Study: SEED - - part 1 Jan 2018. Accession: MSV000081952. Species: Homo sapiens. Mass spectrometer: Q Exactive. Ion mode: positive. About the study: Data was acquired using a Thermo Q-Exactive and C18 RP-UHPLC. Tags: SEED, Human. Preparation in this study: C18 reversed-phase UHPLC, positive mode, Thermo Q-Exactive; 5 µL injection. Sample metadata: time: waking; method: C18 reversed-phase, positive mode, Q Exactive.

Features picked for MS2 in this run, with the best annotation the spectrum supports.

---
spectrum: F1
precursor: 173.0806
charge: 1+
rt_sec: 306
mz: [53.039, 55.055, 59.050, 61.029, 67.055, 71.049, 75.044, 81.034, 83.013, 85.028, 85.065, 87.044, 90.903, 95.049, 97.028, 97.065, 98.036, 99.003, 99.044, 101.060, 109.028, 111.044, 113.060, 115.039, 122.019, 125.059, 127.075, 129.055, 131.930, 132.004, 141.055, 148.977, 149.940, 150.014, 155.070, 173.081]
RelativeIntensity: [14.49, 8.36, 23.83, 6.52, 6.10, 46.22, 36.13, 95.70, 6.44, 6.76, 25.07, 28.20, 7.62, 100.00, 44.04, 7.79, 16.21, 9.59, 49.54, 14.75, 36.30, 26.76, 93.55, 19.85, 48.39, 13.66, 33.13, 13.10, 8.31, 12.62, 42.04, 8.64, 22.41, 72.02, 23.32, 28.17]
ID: Composition C8H13O4+; not identified further.
Peak assignments: 53.039: C4H5+ (C4H8O4 lost); 55.055: C4H7+ (C4H6O4 lost); 59.050: C3H7O+ (C5H6O3 lost); 61.029: C2H5O2+ (C6H8O2 lost); 67.055: C5H7+ (C3H6O4 lost); 71.049: C4H7O+ (C4H6O3 lost); 75.044: C3H7O2+ (C5H6O2 lost); 81.034: C5H5O+ (C3H8O3 lost); 83.013: C4H3O2+ (C4H10O2 lost); 85.028: C4H5O2+ (C4H8O2 lost); 85.065: C5H9O+ (C3H4O3 lost); 87.044: C4H7O2+ (C4H6O2 lost); 95.049: C6H7O+ (C2H6O3 lost); 97.028: C5H5O2+ (C3H8O2 lost); 97.065: C6H9O+ (C2H4O3 lost); 99.044: C5H7O2+ (C3H6O2 lost); 101.060: C5H9O2+ (C3H4O2 lost); 109.028: C6H5O2+ (C2H8O2 lost); 111.044: C6H7O2+ (C2H6O2 lost); 113.060: C6H9O2+ (C2H4O2 lost); 115.039: C5H7O3+ (C3H6O lost); 125.059: C7H9O2+ (CH4O2 lost); 127.075: C7H11O2+ (CH2O2 lost); 129.055: C6H9O3+ (C2H4O lost); 141.055: C7H9O3+ (CH4O lost); 155.070: C8H11O3+ (H2O lost); 173.081: C8H13O4+ precursor

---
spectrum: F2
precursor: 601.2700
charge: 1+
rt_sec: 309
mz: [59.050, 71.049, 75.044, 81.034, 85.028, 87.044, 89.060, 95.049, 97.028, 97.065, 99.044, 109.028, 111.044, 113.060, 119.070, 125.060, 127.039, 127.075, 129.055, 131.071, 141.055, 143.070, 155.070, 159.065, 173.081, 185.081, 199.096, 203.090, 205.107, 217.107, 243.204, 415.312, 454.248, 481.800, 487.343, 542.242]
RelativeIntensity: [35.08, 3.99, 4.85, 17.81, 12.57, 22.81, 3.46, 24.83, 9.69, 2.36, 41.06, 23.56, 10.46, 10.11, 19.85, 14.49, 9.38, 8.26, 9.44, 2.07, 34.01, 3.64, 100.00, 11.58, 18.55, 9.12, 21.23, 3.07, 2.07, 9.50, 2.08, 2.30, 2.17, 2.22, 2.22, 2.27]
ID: Tentative composition C25H45O16+.
Peak assignments: 59.050: C3H7O+; 75.044: C3H7O2+; 81.034: C5H5O+; 85.028: C4H5O2+; 87.044: C4H7O2+; 95.049: C6H7O+; 97.028: C5H5O2+; 99.044: C5H7O2+; 109.028: C6H5O2+; 111.044: C6H7O2+; 113.060: C6H9O2+; 119.070: C5H11O3+; 125.060: C7H9O2+; 127.039: C6H7O3+; 127.075: C7H11O2+; 129.055: C6H9O3+; 141.055: C7H9O3+; 155.070: C8H11O3+; 159.065: C7H11O4+; 173.081: C8H13O4+; 185.081: C9H13O4+; 199.096: C10H15O4+; 217.107: C10H17O5+

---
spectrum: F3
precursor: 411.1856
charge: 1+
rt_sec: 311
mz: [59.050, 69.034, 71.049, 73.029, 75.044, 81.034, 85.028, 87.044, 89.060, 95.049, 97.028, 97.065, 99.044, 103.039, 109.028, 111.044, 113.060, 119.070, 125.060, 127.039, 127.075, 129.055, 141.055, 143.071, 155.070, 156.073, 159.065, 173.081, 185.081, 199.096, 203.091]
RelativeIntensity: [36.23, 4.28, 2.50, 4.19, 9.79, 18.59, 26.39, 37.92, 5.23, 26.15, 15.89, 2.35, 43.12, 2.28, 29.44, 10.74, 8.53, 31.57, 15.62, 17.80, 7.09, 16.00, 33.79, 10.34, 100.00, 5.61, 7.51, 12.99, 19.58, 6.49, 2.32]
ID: Tentative composition C17H31O11+.
Peak assignments: 59.050: C3H7O+; 69.034: C4H5O+; 73.029: C3H5O2+; 75.044: C3H7O2+; 81.034: C5H5O+; 85.028: C4H5O2+; 87.044: C4H7O2+; 89.060: C4H9O2+; 95.049: C6H7O+; 97.028: C5H5O2+; 99.044: C5H7O2+; 109.028: C6H5O2+; 111.044: C6H7O2+; 113.060: C6H9O2+; 119.070: C5H11O3+; 125.060: C7H9O2+; 127.039: C6H7O3+; 127.075: C7H11O2+; 129.055: C6H9O3+; 141.055: C7H9O3+; 143.071: C7H11O3+; 155.070: C8H11O3+; 159.065: C7H11O4+; 173.081: C8H13O4+; 185.081: C9H13O4+; 199.096: C10H15O4+

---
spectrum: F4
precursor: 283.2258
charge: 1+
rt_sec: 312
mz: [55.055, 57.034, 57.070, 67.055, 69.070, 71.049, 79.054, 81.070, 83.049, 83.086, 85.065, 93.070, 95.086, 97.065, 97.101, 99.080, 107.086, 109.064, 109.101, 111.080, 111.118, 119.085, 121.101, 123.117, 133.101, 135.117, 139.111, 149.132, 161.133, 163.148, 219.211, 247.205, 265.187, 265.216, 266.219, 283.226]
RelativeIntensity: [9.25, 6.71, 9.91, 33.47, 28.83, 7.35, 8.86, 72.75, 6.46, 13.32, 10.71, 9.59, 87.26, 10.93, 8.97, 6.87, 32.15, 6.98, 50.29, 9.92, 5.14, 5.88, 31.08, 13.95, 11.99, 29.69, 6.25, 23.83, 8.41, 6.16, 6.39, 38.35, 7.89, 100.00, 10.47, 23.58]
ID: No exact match. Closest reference: FA 16:1 ([M+H-H2O]+ 237.2213), shifted by +46.0055 (+CH2O2). That gives C17H31O3+. Treat the relationship as a lead only.
Peak assignments: 55.055: C4H7+; 57.034: C3H5O+; 57.070: C4H9+; 67.055: C5H7+; 69.070: C5H9+; 71.049: C4H7O+; 79.054: C6H7+; 81.070: C6H9+; 83.086: C6H11+; 85.065: C5H9O+ (C12H22O2 lost); 93.070: C7H9+ (C10H22O3 lost); 95.086: C7H11+ (C10H20O3 lost); 97.065: C6H9O+ (C11H22O2 lost); 97.101: C7H13+ (C10H18O3 lost); 99.080: C6H11O+ (C11H20O2 lost); 107.086: C8H11+ (C9H20O3 lost); 109.101: C8H13+ (C9H18O3 lost); 111.080: C7H11O+ (C10H20O2 lost); 111.118: C8H15+ (C9H16O3 lost); 119.085: C9H11+ (C8H20O3 lost); 121.101: C9H13+ (C8H18O3 lost); 123.117: C9H15+ (C8H16O3 lost); 133.101: C10H13+ (C7H18O3 lost); 135.117: C10H15+ (C7H16O3 lost); 139.111: C9H15O+ (C8H16O2 lost); 149.132: C11H17+ (C6H14O3 lost); 163.148: C12H19+ (C5H12O3 lost); 219.211: C16H27+ (CH2O2 + H2O lost); 265.216: C17H29O2+ (H2O lost); 283.226: C17H31O3+ precursor

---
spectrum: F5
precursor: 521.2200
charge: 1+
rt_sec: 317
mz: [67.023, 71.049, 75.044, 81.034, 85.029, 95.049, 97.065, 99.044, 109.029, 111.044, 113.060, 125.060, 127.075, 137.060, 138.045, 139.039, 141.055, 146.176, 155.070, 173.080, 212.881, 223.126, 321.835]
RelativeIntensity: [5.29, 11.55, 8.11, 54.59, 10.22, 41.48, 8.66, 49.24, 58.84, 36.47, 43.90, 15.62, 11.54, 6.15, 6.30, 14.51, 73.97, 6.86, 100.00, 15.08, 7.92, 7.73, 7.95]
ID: Composition C23H37O13+; not identified further.
Peak assignments: 71.049: C4H7O+; 75.044: C3H7O2+; 81.034: C5H5O+; 85.029: C4H5O2+; 95.049: C6H7O+; 97.065: C6H9O+; 99.044: C5H7O2+; 109.029: C6H5O2+; 111.044: C6H7O2+; 113.060: C6H9O2+; 125.060: C7H9O2+; 127.075: C7H11O2+; 137.060: C8H9O2+; 139.039: C7H7O3+; 141.055: C7H9O3+; 155.070: C8H11O3+; 173.080: C8H13O4+

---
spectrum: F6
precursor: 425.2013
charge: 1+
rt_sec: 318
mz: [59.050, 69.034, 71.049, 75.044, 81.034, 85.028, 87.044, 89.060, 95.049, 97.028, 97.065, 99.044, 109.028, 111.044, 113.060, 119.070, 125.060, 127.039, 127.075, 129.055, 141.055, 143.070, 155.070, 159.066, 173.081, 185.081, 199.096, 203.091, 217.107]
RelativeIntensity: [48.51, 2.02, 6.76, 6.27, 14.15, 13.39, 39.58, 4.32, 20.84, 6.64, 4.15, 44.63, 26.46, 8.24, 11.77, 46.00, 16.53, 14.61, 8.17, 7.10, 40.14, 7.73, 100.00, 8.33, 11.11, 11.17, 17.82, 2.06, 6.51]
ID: Tentative composition C18H33O11+.
Peak assignments: 59.050: C3H7O+; 71.049: C4H7O+; 75.044: C3H7O2+; 81.034: C5H5O+; 85.028: C4H5O2+; 87.044: C4H7O2+; 89.060: C4H9O2+; 95.049: C6H7O+; 97.028: C5H5O2+; 97.065: C6H9O+; 99.044: C5H7O2+; 109.028: C6H5O2+; 111.044: C6H7O2+; 113.060: C6H9O2+; 119.070: C5H11O3+; 125.060: C7H9O2+; 127.039: C6H7O3+; 127.075: C7H11O2+; 129.055: C6H9O3+; 141.055: C7H9O3+; 143.070: C7H11O3+; 155.070: C8H11O3+; 159.066: C7H11O4+; 173.081: C8H13O4+; 185.081: C9H13O4+; 199.096: C10H15O4+; 217.107: C10H17O5+

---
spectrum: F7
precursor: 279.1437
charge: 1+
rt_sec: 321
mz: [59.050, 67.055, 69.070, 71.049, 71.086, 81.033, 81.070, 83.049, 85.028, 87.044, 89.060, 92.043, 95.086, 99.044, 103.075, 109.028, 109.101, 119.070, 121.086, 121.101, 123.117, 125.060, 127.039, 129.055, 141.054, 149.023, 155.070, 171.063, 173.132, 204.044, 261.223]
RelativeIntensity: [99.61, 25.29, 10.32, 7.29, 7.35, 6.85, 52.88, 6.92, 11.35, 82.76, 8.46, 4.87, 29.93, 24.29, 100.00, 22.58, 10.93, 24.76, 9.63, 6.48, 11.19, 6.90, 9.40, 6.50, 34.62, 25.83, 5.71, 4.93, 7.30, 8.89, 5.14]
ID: Tentative composition C12H23O7+. Another ion of the same compound would help confirm this.
Peak assignments: 59.050: C3H7O+; 67.055: C5H7+; 69.070: C5H9+; 71.049: C4H7O+; 71.086: C5H11+; 81.033: C5H5O+ (C7H18O6 lost); 81.070: C6H9+ (C6H14O7 lost); 83.049: C5H7O+ (C7H16O6 lost); 85.028: C4H5O2+ (C8H18O5 lost); 87.044: C4H7O2+ (C8H16O5 lost); 89.060: C4H9O2+ (C8H14O5 lost); 95.086: C7H11+ (C5H12O7 lost); 99.044: C5H7O2+ (C7H16O5 lost); 103.075: C5H11O2+ (C7H12O5 lost); 109.028: C6H5O2+ (C6H18O5 lost); 109.101: C8H13+ (C4H10O7 lost); 119.070: C5H11O3+ (C7H12O4 lost); 121.086: C5H13O3+ (C7H10O4 lost); 121.101: C9H13+ (C3H10O7 lost); 123.117: C9H15+ (C3H8O7 lost); 125.060: C7H9O2+ (C5H14O5 lost); 127.039: C6H7O3+ (C6H16O4 lost); 129.055: C6H9O3+ (C6H14O4 lost); 141.054: C7H9O3+ (C5H14O4 lost); 149.023: C8H5O3+ (C4H18O4 lost)

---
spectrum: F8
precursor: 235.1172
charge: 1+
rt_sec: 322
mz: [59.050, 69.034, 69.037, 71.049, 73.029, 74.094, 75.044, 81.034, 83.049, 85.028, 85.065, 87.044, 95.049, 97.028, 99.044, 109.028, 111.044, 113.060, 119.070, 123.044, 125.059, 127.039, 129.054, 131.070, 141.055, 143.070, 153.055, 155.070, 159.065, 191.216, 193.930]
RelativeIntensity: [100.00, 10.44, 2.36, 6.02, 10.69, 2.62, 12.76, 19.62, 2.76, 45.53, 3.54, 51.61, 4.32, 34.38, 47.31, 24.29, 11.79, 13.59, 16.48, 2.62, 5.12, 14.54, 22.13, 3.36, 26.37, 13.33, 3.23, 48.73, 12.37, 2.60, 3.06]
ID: Composition C10H19O6+; not identified further.
Peak assignments: 59.050: C3H7O+ (C7H12O5 lost); 69.034: C4H5O+ (C6H14O5 lost); 71.049: C4H7O+ (C6H12O5 lost); 73.029: C3H5O2+ (C7H14O4 lost); 75.044: C3H7O2+ (C7H12O4 lost); 81.034: C5H5O+ (C5H14O5 lost); 85.028: C4H5O2+ (C6H14O4 lost); 87.044: C4H7O2+ (C6H12O4 lost); 95.049: C6H7O+ (C4H12O5 lost); 97.028: C5H5O2+ (C5H14O4 lost); 99.044: C5H7O2+ (C5H12O4 lost); 109.028: C6H5O2+ (C4H14O4 lost); 111.044: C6H7O2+ (C4H12O4 lost); 113.060: C6H9O2+ (C4H10O4 lost); 119.070: C5H11O3+ (C5H8O3 lost); 125.059: C7H9O2+ (C3H10O4 lost); 127.039: C6H7O3+ (C4H12O3 lost); 129.054: C6H9O3+ (C4H10O3 lost); 141.055: C7H9O3+ (C3H10O3 lost); 143.070: C7H11O3+ (C3H8O3 lost); 155.070: C8H11O3+ (C2H8O3 lost); 159.065: C7H11O4+ (C3H8O2 lost)

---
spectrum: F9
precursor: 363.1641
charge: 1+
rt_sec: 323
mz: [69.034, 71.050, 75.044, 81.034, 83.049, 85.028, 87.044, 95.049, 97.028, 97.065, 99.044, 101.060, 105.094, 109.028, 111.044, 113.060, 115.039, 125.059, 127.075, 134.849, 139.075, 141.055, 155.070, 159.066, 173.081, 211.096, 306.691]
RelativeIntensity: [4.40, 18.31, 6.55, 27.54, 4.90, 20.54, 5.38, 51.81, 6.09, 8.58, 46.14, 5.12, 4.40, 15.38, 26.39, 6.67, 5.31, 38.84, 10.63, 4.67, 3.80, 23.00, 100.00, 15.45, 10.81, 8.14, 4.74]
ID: Composition C16H27O9+; not identified further.
Peak assignments: 69.034: C4H5O+; 71.050: C4H7O+; 75.044: C3H7O2+; 81.034: C5H5O+; 83.049: C5H7O+; 85.028: C4H5O2+; 87.044: C4H7O2+; 95.049: C6H7O+; 97.028: C5H5O2+; 97.065: C6H9O+; 99.044: C5H7O2+; 101.060: C5H9O2+; 109.028: C6H5O2+; 111.044: C6H7O2+; 113.060: C6H9O2+; 115.039: C5H7O3+; 125.059: C7H9O2+; 127.075: C7H11O2+; 141.055: C7H9O3+; 155.070: C8H11O3+; 159.066: C7H11O4+; 173.081: C8H13O4+ (C8H14O5 lost); 211.096: C11H15O4+ (C5H12O5 lost)

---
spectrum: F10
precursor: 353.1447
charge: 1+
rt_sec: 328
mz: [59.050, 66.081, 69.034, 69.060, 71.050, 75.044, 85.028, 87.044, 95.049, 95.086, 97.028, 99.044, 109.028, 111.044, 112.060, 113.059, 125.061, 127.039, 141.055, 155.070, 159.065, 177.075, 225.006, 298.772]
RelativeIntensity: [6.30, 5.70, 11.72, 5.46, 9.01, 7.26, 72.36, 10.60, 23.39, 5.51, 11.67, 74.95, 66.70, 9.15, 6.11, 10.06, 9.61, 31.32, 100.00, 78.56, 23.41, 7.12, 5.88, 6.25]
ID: Composition C14H25O10+; not identified further.
Peak assignments: 59.050: C3H7O+; 69.034: C4H5O+; 71.050: C4H7O+; 75.044: C3H7O2+; 85.028: C4H5O2+; 87.044: C4H7O2+; 95.049: C6H7O+; 95.086: C7H11+; 97.028: C5H5O2+; 99.044: C5H7O2+; 109.028: C6H5O2+; 111.044: C6H7O2+; 113.059: C6H9O2+; 125.061: C7H9O2+; 127.039: C6H7O3+; 141.055: C7H9O3+; 155.070: C8H11O3+ (C6H14O7 lost); 159.065: C7H11O4+ (C7H14O6 lost); 177.075: C7H13O5+ (C7H12O5 lost)

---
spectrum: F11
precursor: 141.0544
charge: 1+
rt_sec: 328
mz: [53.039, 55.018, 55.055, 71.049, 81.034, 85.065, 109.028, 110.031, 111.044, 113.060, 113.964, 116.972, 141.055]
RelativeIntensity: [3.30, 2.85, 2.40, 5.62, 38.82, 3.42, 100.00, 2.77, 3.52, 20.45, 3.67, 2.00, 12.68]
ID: Composition C7H9O3+; not identified further.
Peak assignments: 71.049: C4H7O+ (C3H2O2 lost); 81.034: C5H5O+ (C2H4O2 lost); 109.028: C6H5O2+ (CH4O lost); 113.060: C6H9O2+ (CO lost); 141.055: C7H9O3+ precursor

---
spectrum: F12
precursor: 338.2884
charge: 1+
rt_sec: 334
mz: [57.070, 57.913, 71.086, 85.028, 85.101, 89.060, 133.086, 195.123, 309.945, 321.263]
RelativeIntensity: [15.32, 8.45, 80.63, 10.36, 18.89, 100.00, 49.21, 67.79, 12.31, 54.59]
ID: Ion C17H40NO5+, likely [M+NH4]+ of C17H36O5; structure open. Class: Organooxygen compounds.
Peak assignments: 57.070: C4H9+; 71.086: C5H11+; 85.028: C4H5O2+; 85.101: C6H13+; 195.123: C8H19O5+ (C9H21N lost); 321.263: C17H37O5+ (NH3 lost)
Ranked candidates for C17H36O5 [M+NH4]+: 2-[2-[2-(2-nonoxyethoxy)ethoxy]ethoxy]ethanol, CCCCCCCCCOCCOCCOCCOCCO 29%; 2-[2-[2-[2-(7-methyloctoxy)ethoxy]ethoxy]ethoxy]ethanol, CC(C)CCCCCCOCCOCCOCCOCCO 18%; 2-[2-[2-[2-(6-methyloctoxy)ethoxy]ethoxy]ethoxy]ethanol, CCC(C)CCCCCOCCOCCOCCOCCO 9%; other 44%

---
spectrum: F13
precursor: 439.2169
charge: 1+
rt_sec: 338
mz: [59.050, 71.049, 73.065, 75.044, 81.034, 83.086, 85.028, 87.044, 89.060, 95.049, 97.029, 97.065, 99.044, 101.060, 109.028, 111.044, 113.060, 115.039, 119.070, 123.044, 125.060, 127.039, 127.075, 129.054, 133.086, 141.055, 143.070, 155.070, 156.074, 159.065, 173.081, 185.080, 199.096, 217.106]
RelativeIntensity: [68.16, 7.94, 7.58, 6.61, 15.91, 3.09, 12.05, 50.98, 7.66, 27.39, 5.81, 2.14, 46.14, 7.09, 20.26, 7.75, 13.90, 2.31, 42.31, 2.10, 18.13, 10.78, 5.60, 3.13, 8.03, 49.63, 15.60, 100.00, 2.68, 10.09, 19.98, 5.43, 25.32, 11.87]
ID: Tentative composition C19H35O11+.
Peak assignments: 59.050: C3H7O+; 71.049: C4H7O+; 73.065: C4H9O+; 75.044: C3H7O2+; 81.034: C5H5O+; 85.028: C4H5O2+; 87.044: C4H7O2+; 89.060: C4H9O2+; 95.049: C6H7O+; 97.029: C5H5O2+; 99.044: C5H7O2+; 101.060: C5H9O2+; 109.028: C6H5O2+; 111.044: C6H7O2+; 113.060: C6H9O2+; 119.070: C5H11O3+; 125.060: C7H9O2+; 127.039: C6H7O3+; 127.075: C7H11O2+; 133.086: C6H13O3+; 141.055: C7H9O3+; 143.070: C7H11O3+; 155.070: C8H11O3+; 159.065: C7H11O4+; 173.081: C8H13O4+; 185.080: C9H13O4+; 199.096: C10H15O4+; 217.106: C10H17O5+

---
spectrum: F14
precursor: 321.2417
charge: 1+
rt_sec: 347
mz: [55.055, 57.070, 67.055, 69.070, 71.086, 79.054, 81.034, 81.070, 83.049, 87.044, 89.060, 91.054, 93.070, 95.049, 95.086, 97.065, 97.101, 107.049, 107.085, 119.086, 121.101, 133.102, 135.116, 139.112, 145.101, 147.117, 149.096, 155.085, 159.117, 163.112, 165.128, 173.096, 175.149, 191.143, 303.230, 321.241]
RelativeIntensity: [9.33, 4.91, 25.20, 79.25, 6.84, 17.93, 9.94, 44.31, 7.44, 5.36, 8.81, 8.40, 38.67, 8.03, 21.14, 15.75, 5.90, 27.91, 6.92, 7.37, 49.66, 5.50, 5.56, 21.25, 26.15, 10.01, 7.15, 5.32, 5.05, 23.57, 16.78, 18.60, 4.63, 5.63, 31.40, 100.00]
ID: Composition C20H33O3+; not identified further.
Peak assignments: 55.055: C4H7+; 57.070: C4H9+; 67.055: C5H7+; 69.070: C5H9+; 71.086: C5H11+; 79.054: C6H7+; 81.034: C5H5O+; 81.070: C6H9+; 83.049: C5H7O+; 87.044: C4H7O2+; 91.054: C7H7+; 93.070: C7H9+; 95.049: C6H7O+; 95.086: C7H11+; 97.065: C6H9O+; 97.101: C7H13+; 107.049: C7H7O+; 107.085: C8H11+; 119.086: C9H11+; 121.101: C9H13+; 133.102: C10H13+ (C10H20O3 lost); 135.116: C10H15+ (C10H18O3 lost); 139.112: C9H15O+ (C11H18O2 lost); 145.101: C11H13+ (C9H20O3 lost); 147.117: C11H15+ (C9H18O3 lost); 149.096: C10H13O+ (C10H20O2 lost); 155.085: C12H11+ (C8H22O3 lost); 159.117: C12H15+ (C8H18O3 lost); 163.112: C11H15O+ (C9H18O2 lost); 165.128: C11H17O+ (C9H16O2 lost); 173.096: C12H13O+ (C8H20O2 lost); 175.149: C13H19+ (C7H14O3 lost); 191.143: C13H19O+ (C7H14O2 lost); 321.241: C20H33O3+ precursor

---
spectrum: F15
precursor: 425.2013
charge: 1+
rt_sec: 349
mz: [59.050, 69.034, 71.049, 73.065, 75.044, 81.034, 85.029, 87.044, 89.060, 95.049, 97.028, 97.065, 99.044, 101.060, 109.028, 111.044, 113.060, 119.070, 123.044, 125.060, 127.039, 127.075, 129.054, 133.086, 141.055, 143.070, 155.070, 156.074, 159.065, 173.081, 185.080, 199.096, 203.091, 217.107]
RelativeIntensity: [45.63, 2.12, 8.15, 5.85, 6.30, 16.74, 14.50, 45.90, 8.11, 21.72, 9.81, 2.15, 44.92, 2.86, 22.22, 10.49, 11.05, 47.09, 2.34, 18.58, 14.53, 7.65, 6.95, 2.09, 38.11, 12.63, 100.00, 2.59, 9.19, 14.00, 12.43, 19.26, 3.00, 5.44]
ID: Tentative composition C18H33O11+.
Peak assignments: 59.050: C3H7O+; 71.049: C4H7O+; 73.065: C4H9O+; 75.044: C3H7O2+; 81.034: C5H5O+; 85.029: C4H5O2+; 87.044: C4H7O2+; 89.060: C4H9O2+; 95.049: C6H7O+; 97.028: C5H5O2+; 99.044: C5H7O2+; 109.028: C6H5O2+; 111.044: C6H7O2+; 113.060: C6H9O2+; 119.070: C5H11O3+; 125.060: C7H9O2+; 127.039: C6H7O3+; 127.075: C7H11O2+; 129.054: C6H9O3+; 141.055: C7H9O3+; 143.070: C7H11O3+; 155.070: C8H11O3+; 159.065: C7H11O4+; 173.081: C8H13O4+; 185.080: C9H13O4+; 199.096: C10H15O4+; 217.107: C10H17O5+

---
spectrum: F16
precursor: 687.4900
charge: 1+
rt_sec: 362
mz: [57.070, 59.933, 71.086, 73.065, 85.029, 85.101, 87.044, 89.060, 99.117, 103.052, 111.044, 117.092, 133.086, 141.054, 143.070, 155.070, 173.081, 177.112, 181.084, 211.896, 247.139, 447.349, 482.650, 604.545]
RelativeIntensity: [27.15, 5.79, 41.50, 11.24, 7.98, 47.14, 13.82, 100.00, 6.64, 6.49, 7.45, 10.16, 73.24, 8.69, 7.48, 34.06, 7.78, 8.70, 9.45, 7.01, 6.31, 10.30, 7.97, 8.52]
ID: Ion C34H71O13+, likely [M+H]+ of C34H70O13; structure open. Class: Organooxygen compounds.
Peak assignments: 57.070: C4H9+; 71.086: C5H11+; 73.065: C4H9O+; 85.029: C4H5O2+; 85.101: C6H13+; 87.044: C4H7O2+; 89.060: C4H9O2+; 99.117: C7H15+; 111.044: C6H7O2+; 117.092: C6H13O2+; 133.086: C6H13O3+; 141.054: C7H9O3+; 143.070: C7H11O3+; 155.070: C8H11O3+; 173.081: C8H13O4+; 177.112: C8H17O4+
Ranked candidates for C34H70O13 [M+H]+: CCCCCCCCCCOCCOCCOCCOCCOCCOCCOCCOCCOCCOCCOCCOCCO 48%; other 52%

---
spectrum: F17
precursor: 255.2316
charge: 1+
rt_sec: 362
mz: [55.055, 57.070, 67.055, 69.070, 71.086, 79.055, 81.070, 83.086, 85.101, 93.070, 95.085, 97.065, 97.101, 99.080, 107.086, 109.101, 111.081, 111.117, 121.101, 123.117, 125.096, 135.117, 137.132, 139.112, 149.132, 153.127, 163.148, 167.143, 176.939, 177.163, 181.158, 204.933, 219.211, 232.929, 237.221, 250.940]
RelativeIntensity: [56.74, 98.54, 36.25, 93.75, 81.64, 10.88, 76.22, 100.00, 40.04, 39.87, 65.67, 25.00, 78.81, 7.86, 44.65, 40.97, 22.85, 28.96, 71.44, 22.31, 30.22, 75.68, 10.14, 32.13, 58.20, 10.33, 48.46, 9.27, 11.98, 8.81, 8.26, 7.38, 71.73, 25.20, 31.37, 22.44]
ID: Composition C16H31O2+; not identified further. Class: Fatty Acyls.
Peak assignments: 55.055: C4H7+; 57.070: C4H9+ (C12H22O2 lost); 67.055: C5H7+ (C11H24O2 lost); 69.070: C5H9+ (C11H22O2 lost); 71.086: C5H11+ (C11H20O2 lost); 79.055: C6H7+ (C10H24O2 lost); 81.070: C6H9+ (C10H22O2 lost); 83.086: C6H11+ (C10H20O2 lost); 85.101: C6H13+ (C10H18O2 lost); 93.070: C7H9+ (C9H22O2 lost); 95.085: C7H11+ (C9H20O2 lost); 97.065: C6H9O+ (C10H22O lost); 97.101: C7H13+ (C9H18O2 lost); 99.080: C6H11O+ (C10H20O lost); 107.086: C8H11+ (C8H20O2 lost); 109.101: C8H13+ (C8H18O2 lost); 111.081: C7H11O+ (C9H20O lost); 111.117: C8H15+ (C8H16O2 lost); 121.101: C9H13+ (C7H18O2 lost); 123.117: C9H15+ (C7H16O2 lost); 125.096: C8H13O+ (C8H18O lost); 135.117: C10H15+ (C6H16O2 lost); 137.132: C10H17+ (C6H14O2 lost); 139.112: C9H15O+ (C7H16O lost); 153.127: C10H17O+ (C6H14O lost); 167.143: C11H19O+ (C5H12O lost); 177.163: C13H21+ (C3H10O2 lost); 181.158: C12H21O+ (C4H10O lost); 219.211: C16H27+ (2 H2O lost); 237.221: C16H29O+ (H2O lost)

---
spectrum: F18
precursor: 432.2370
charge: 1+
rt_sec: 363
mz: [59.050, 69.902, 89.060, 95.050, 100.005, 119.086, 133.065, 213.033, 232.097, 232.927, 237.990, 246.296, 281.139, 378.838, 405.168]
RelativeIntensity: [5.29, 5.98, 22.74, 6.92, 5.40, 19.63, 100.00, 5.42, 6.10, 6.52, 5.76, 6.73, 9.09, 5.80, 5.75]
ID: Ion C24H34NO6+, likely [M+NH4]+ of C24H30O6; structure open.
Peak assignments: 59.050: C3H7O+; 95.050: C6H7O+; 119.086: C9H11+; 133.065: C9H9O+; 232.097: C13H14NO3+; 281.139: C15H21O5+ (C9H13NO lost)
Ranked candidates for C24H30O6 [M+NH4]+: Dimethyldibenzylidene sorbitol, Cc1ccc(C2OC3COC(c4ccc(C)c(C)c4)OC3C(C(O)CO)O2)cc1C 22%; Cc1ccc(C2OCC(C(O)C(O)C3COC(c4ccc(C)c(C)c4)O3)O2)cc1C 7%; CCc1ccc(C2OC3COC(c4ccc(CC)cc4)OC3C(C(O)CO)O2)cc1 6%; Cc1cc(C)cc(C2OC3COC(c4cc(C)cc(C)c4)OC3C(C(O)CO)O2)c1 5%; other 60%
